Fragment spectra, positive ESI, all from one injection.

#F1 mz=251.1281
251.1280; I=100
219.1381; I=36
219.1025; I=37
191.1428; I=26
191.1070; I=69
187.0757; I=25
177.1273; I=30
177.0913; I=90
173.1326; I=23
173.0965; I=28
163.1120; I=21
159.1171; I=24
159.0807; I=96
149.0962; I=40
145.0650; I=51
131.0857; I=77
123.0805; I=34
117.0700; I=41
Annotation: The ion is C14H19O4+. Observed at 536 s.

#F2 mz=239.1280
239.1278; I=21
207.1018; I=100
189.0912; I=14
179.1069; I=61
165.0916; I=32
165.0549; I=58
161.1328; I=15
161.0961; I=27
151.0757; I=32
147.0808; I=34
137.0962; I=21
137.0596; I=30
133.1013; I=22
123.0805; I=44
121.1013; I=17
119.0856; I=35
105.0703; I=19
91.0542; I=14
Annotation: Assigned ions: 207.1018 C12H15O3+, 179.1069 C11H15O2+. Level 3: related to the [M+H]+ ion of Methyl jasmonate, CCC=CCC1C(=O)CCC1CC(=O)OC, with +O -H2 (+13.9793 Da). Likely C13H18O4, observed as [M+H]+. Treat the relationship as a lead only. Observed at 537 s.

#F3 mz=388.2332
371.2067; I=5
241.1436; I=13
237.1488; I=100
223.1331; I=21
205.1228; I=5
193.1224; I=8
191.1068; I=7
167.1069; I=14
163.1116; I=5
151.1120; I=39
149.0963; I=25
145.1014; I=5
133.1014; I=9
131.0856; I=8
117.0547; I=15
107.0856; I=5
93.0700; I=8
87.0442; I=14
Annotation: Fragment formulas: 237.1488 C14H21O3+, 151.1120 C10H15O+, 149.0963 C10H13O+. Likely formula C19H30O7 ([M+NH4]+, ion C19H34NO7+). Observed at 538 s.

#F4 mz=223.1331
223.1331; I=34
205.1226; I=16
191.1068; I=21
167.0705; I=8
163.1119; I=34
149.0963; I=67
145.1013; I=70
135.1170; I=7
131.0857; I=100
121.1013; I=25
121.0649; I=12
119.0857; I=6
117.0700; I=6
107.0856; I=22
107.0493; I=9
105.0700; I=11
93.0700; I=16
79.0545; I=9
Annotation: Peaks explained: 191.1068 C12H15O2+, 163.1119 C11H15O+, 149.0963 C10H13O+, 145.1013 C11H13+, 131.0857 C10H11+, 107.0856 C8H11+. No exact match. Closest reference: Methyl jasmonate, CCC=CCC1C(=O)CCC1CC(=O)OC ([M+H]+ 225.1485), shifted by -2.0157 (-H2). Likely C13H18O3, observed as [M+H]+. Suggests two fewer hydrogens (one more ring or double bond). The link is tentative. Possibly an in-source product of F3. Observed at 538 s.

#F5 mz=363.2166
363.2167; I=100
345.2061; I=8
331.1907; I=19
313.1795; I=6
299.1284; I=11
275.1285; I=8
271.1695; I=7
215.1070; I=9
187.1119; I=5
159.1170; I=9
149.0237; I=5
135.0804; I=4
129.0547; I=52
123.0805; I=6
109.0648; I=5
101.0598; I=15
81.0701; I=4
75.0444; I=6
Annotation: Fragments: 331.1907 C20H27O4+, 129.0547 C6H9O3+, 101.0598 C5H9O2+. Likely formula C21H30O5 ([M+H]+, ion C21H31O5+). Observed at 542 s.

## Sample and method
Sample origin: Pseudo-nitzschia cuspidata
Acquired on: Q Exactive
Treatment: jasmonic acid
Method: Q Exactive
Study: 220420 PcuspJA EnvMetabOrbi
MassIVE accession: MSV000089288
